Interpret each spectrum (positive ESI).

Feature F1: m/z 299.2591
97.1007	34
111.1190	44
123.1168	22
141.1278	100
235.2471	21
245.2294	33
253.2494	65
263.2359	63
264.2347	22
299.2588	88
Assigned ions: 263.2359 C18H31O+, 141.1278 C9H17O+, 97.1007 C7H13+. The ion is C18H35O3+. Confidence 0.97. Retention time: 5.7 min.

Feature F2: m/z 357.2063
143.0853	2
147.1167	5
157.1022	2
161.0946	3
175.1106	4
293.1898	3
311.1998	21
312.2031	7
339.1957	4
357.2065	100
C22H29O4+; most likely C22H28O4 as [M+H]+. No structure assigned. Confidence 0.91. Retention time: 3.2 min.
Structure candidates for C22H28O4 [M+H]+, most likely first: CC(C(=O)O)C1CCC2C3C=CC4=CC(=O)CCC4(C)C3CC(=O)C12C, p=0.12; CC(O)(C(=O)O)C1=CCC2C3CCC4=CC(=O)CCC4(C)C3=CCC12C, p=0.05; not listed, p=0.83

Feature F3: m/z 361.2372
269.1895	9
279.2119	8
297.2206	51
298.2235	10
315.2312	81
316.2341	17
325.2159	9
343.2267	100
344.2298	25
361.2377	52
Peaks explained: 343.2267 C22H31O3+, 325.2159 C22H29O2+, 315.2312 C21H31O2+, 297.2206 C21H29O+. The ion is C22H33O4+. Confidence 1.00. Retention time: 3.6 min.

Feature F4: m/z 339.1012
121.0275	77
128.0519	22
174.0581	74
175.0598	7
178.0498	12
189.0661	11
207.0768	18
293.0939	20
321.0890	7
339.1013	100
Fragment formulas: 293.0939 C14H17N2O3S+, 207.0768 C10H11N2O3+, 178.0498 C9H8NO3+, 174.0581 C7H12NO2S+, 128.0519 C6H10NS+, 121.0275 C7H5O2+. C15H19N2O5S+; most likely C15H18N2O5S as [M+H]+. No structure assigned. Class: Carboxylic acids and derivatives. Confidence 0.93. Retention time: 2.6 min.
Structure candidates for C15H18N2O5S [M+H]+, most likely first: CC1(C)SC(CNC(=O)C(=O)c2ccc(O)cc2)NC1C(=O)O (in silico), p=0.12; CC1(C)SC(C(C=O)NC(=O)c2ccccc2O)NC1C(=O)O (in silico), p=0.04; not listed, p=0.84

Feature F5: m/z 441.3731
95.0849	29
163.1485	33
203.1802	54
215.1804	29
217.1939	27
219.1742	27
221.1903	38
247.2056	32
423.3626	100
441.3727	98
Main product ions: 423.3626 C30H47O+, 221.1903 C15H25O+, 163.1485 C12H19+. The ion is C30H49O2+. Class: Prenol lipids. Confidence 1.00. Retention time: 5.7 min.

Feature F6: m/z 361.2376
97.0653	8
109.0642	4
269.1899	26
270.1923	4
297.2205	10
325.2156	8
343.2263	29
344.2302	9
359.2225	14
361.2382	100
Fragment formulas: 343.2263 C22H31O3+, 325.2156 C22H29O2+, 297.2205 C21H29O+, 269.1899 C19H25O+. The ion is C22H33O4+. Class: Steroids and steroid derivatives. Confidence 1.00. Retention time: 3.3 min.

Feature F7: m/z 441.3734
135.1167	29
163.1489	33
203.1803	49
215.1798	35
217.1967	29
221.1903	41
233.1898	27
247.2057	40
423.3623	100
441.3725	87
The ion is C30H49O2+. Confidence 1.00. Retention time: 5.6 min.

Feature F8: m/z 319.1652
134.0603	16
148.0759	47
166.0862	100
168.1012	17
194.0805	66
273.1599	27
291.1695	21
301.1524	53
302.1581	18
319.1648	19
Peaks explained: 301.1524 C17H21N2O3+, 194.0805 C10H12NO3+, 166.0862 C9H12NO2+, 148.0759 C9H10NO+. C17H23N2O4+; most likely C17H22N2O4 as [M+H]+. No structure assigned. Confidence 0.92. Retention time: 2.8 min.

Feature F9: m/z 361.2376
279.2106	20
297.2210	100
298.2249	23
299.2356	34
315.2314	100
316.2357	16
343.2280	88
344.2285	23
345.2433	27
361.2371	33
The ion is C22H33O4+. Confidence 1.00. Retention time: 3.5 min.

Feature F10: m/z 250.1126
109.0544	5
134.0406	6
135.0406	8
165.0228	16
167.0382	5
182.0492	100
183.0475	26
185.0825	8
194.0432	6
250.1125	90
C11H16N5S+; most likely C11H15N5S as [M+H]+. No structure assigned. Class: Imidazopyrimidines. Confidence 0.94. Retention time: 3.1 min.
Structure candidates for C11H15N5S [M+H]+, most likely first: N-(3-methylbut-2-enyl)-2-methylsulfanyl-7H-purin-6-amine, CSc1nc(NCC=C(C)C)c2[nH]cnc2n1, p=0.34; not listed, p=0.66

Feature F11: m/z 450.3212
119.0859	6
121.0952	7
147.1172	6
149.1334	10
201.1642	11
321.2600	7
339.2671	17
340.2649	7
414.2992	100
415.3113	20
[M+H]+ of C26H43NO5: Glycoursodeoxycholic acid, CC(CCC(=O)NCC(=O)O)C1CCC2C3C(O)CC4CC(O)CCC4(C)C3CCC12C, or an isomer much like it. Class: Steroids and steroid derivatives. Confidence 0.92. Retention time: 3.6 min.

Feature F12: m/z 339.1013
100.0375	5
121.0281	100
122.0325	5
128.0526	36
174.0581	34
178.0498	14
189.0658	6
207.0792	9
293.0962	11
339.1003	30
C15H19N2O5S+; most likely C15H18N2O5S as [M+H]+. No structure assigned. Class: Carboxylic acids and derivatives. Confidence 0.93. Retention time: 2.6 min.
Structure candidates for C15H18N2O5S [M+H]+, most likely first: CC1(C)SC(CNC(=O)C(=O)c2ccc(O)cc2)NC1C(=O)O (in silico), p=0.12; CC1(C)SC(C(C=O)NC(=O)c2ccccc2O)NC1C(=O)O (in silico), p=0.04; not listed, p=0.84

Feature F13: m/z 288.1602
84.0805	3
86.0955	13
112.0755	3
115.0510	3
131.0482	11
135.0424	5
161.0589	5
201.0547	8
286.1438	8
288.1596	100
Fragment formulas: 131.0482 C9H7O+, 86.0955 C5H12N+. C17H22NO3+; most likely C17H21NO3 as [M+H]+. No structure assigned. Class: Benzodioxoles. Confidence 0.98. Retention time: 3.8 min.
Structure candidates for C17H21NO3 [M+H]+, most likely first: 5-(1,3-benzodioxol-5-yl)-1-piperidin-1-ylpent-4-en-1-one, O=C(CCC=Cc1ccc2c(c1)OCO2)N1CCCCC1 (in silico), p=0.15; not listed, p=0.85

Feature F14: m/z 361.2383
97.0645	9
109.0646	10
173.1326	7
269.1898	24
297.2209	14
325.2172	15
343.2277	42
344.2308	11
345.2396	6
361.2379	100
The ion is C22H33O4+. Class: Steroids and steroid derivatives. Confidence 1.00. Retention time: 3.3 min.

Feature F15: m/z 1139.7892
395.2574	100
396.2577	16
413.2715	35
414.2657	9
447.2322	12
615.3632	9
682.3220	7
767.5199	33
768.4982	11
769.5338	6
Not annotated. Retention time: 4.9 min.

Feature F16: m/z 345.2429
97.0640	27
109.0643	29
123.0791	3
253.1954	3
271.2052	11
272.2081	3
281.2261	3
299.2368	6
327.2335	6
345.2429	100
The ion is C22H33O3+. Class: Steroids and steroid derivatives. Confidence 1.00. Retention time: 4.1 min.

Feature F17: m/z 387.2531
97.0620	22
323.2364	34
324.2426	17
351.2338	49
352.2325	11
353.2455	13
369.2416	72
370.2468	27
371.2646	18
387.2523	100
The ion is C24H35O4+. Confidence 0.98. Retention time: 3.7 min.

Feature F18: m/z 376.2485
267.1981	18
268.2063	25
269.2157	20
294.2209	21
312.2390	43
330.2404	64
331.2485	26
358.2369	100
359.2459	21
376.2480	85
Assigned ions: 358.2369 C22H32NO3+, 330.2404 C21H32NO2+, 294.2209 C21H28N+, 268.2063 C19H26N+. C22H34NO4+; most likely C22H33NO4 as [M+H]+. No structure assigned. Confidence 0.91. Retention time: 3.4 min.
Structure candidates for C22H33NO4 [M+H]+, most likely first: CC1CN2CC3CCC4CCC(O)C4C45CCC(=O)OCC34CCC1C25O, p=0.07; 12-Epiflavamine, C=C1C2CC3(C1O)C1CC4C5(C)CCC(O)C4(C3CC2O)C1[N+]([O-])(CC)C5, p=0.04; not listed, p=0.89

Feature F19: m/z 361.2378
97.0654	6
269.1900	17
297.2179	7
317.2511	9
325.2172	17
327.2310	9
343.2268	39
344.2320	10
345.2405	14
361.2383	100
The ion is C22H33O4+. Confidence 0.99. Retention time: 3.4 min.

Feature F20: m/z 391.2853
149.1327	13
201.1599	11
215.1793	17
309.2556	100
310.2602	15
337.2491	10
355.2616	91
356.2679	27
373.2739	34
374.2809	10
The precursor loses H2O (water) to 373.2739, H4O2 (two waters) to 355.2616. Level 3: C24H38O4 | [M+H]+ | 12-Ketolithocholic acid or isomer | CC(CCC(=O)O)C1CCC2C3CCC4CC(O)CCC4(C)C3CC(=O)C12C. (Lipids and lipid-like molecules > Steroids and steroid derivatives). Retention time: 3.9 min.

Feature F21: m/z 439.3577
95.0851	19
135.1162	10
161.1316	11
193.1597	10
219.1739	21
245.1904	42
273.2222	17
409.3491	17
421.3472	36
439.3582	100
The ion is C30H47O2+. Confidence 1.00. Retention time: 5.8 min.

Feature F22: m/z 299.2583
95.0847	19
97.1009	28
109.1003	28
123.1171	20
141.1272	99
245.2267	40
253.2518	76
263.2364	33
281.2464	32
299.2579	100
Main product ions: 263.2364 C18H31O+, 253.2518 C17H33O+, 245.2267 C18H29+, 141.1272 C9H17O+. The ion is C18H35O3+. Class: Fatty Acyls. Confidence 1.00. Retention time: 5.7 min.

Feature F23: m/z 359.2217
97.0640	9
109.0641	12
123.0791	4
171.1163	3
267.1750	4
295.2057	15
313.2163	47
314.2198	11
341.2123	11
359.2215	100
The ion is C22H31O4+. Confidence 1.00. Retention time: 3.3 min.

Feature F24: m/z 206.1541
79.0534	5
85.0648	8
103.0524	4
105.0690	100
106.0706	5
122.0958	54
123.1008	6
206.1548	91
C13H20NO+; most likely C13H19NO as [M+H]+. No structure assigned. Class: Fatty Acyls. Confidence 0.99. Retention time: 3.3 min.
Structure candidates for C13H19NO [M+H]+, most likely first: N-(2-phenylethyl)pentanamide, CCCCC(=O)NCCc1ccccc1, p=0.19; 3-methyl-n-(2-phenylethyl)butanamide, CC(C)CC(=O)NCCc1ccccc1, p=0.19; 2-Methylbutyric acid 2-phenylethylamide, CCC(C)C(=O)NCCc1ccccc1, p=0.03; not listed, p=0.59

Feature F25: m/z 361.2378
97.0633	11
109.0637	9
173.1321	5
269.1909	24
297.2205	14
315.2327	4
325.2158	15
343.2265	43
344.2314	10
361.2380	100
The ion is C22H33O4+. Class: Steroids and steroid derivatives. Confidence 1.00. Retention time: 3.3 min.

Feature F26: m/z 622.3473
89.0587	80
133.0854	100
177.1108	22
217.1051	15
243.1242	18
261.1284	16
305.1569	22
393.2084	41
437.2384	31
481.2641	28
Not annotated. Retention time: 2.7 min.

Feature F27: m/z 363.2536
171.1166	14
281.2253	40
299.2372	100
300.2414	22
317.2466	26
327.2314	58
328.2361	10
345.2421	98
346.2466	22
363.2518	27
Peaks explained: 345.2421 C22H33O3+, 327.2314 C22H31O2+, 299.2372 C21H31O+, 281.2253 C21H29+. C22H35O4+; most likely C22H34O4 as [M+H]+. No structure assigned. Confidence 0.94. Retention time: 3.5 min.

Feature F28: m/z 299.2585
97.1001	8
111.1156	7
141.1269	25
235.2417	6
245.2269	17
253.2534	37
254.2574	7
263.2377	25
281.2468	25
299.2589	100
Assigned ions: 281.2468 C18H33O2+, 263.2377 C18H31O+, 253.2534 C17H33O+, 245.2269 C18H29+, 141.1269 C9H17O+, 97.1001 C7H13+. The ion is C18H35O3+. Class: Fatty Acyls. Confidence 1.00. Retention time: 5.7 min.

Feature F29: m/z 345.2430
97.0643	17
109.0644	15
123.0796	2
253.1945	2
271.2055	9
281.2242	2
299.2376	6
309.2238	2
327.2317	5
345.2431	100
Assigned ions: 271.2055 C19H27O+, 109.0644 C7H9O+, 97.0643 C6H9O+. The ion is C22H33O3+. Confidence 1.00. Retention time: 4.2 min.

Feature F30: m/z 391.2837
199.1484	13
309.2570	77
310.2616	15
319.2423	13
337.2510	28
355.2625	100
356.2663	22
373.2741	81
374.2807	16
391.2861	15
Formula C24H38O4, ion [M+H]+. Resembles 12-Ketolithocholic acid (CC(CCC(=O)O)C1CCC2C3CCC4CC(O)CCC4(C)C3CC(=O)C12C) but not peak for peak; possibly an isomer. Compound class: Lipids and lipid-like molecules / Steroids and steroid derivatives. Retention time: 3.9 min.

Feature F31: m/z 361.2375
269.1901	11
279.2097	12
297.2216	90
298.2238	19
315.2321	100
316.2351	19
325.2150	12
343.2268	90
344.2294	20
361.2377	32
The ion is C22H33O4+. Confidence 1.00. Retention time: 3.6 min.

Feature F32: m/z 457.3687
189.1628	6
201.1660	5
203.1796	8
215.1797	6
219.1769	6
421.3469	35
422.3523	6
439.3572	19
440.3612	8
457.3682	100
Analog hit: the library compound | CC(CCC(=O)O)C1CCC2C3CC(=O)C4CC(O)CCC4(C)C3CCC12C | [M+H-H2O]+ | delta +84.0939 | +C6H12. 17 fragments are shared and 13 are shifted. Ion formula C30H49O3+. The formula is firmer than the structure. Retention time: 5.4 min.

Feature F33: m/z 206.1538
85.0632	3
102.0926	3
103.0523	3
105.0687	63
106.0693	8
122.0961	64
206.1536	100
Fragment formulas: 122.0961 C8H12N+, 105.0687 C8H9+. C13H20NO+; most likely C13H19NO as [M+H]+. No structure assigned. Class: Fatty Acyls. Confidence 0.99. Retention time: 3.3 min.
Structure candidates for C13H19NO [M+H]+, most likely first: N-(2-phenylethyl)pentanamide, CCCCC(=O)NCCc1ccccc1, p=0.19; 3-methyl-n-(2-phenylethyl)butanamide, CC(C)CC(=O)NCCc1ccccc1, p=0.19; 2-Methylbutyric acid 2-phenylethylamide, CCC(C)C(=O)NCCc1ccccc1, p=0.03; not listed, p=0.59

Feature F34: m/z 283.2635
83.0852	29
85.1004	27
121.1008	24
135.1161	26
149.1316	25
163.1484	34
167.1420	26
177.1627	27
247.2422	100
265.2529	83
The ion is C18H35O2+. Confidence 1.00. Retention time: 5.5 min.

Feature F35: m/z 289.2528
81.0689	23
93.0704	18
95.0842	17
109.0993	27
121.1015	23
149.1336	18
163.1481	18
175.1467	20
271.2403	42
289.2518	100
The ion is C20H33O+. Confidence 1.00. Retention time: 4.9 min.

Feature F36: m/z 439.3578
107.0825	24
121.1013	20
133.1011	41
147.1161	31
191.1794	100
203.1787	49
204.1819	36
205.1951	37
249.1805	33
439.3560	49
The ion is C30H47O2+. Class: Prenol lipids. Confidence 1.00. Retention time: 6.3 min.

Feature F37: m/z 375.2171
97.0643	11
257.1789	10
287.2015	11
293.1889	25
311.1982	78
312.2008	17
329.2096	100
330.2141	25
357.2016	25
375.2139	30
C22H31O5+; most likely C22H30O5 as [M+H]+. No structure assigned. Confidence 0.96. Retention time: 2.8 min.

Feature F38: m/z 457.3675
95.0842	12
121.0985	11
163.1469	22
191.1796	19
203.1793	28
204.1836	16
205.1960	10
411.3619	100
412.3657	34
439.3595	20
C30H49O3+; most likely C30H48O3 as [M+H]+. No structure assigned. Confidence 0.95. Retention time: 6.3 min.
Structure candidates for C30H48O3 [M+H]+, most likely first: Oleanolic acid, CC1(C)CCC2(C(=O)O)CCC3(C)C(=CCC4C5(C)CCC(O)C(C)(C)C5CCC43C)C2C1, p=0.14; Ursolic acid, CC1CCC2(C(=O)O)CCC3(C)C(=CCC4C5(C)CCC(O)C(C)(C)C5CCC43C)C2C1C, p=0.06; 28-oxoallobetulin, CC1(C)CCC23CCC4(C)C(CCC5C6(C)CCC(O)C(C)(C)C6CCC54C)C2C1OC3=O, p=0.04; not listed, p=0.76

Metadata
Sample origin: Homo sapiens
Instrument: maXis
Study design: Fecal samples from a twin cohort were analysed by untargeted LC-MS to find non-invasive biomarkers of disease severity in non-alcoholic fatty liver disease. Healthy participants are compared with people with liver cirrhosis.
Clinical group: healthy
Extract: methanol-water (1:1)
Material: feces
Method: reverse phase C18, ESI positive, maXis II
Dataset: twin study
Keywords: fecal, NAFLD, twins
Repository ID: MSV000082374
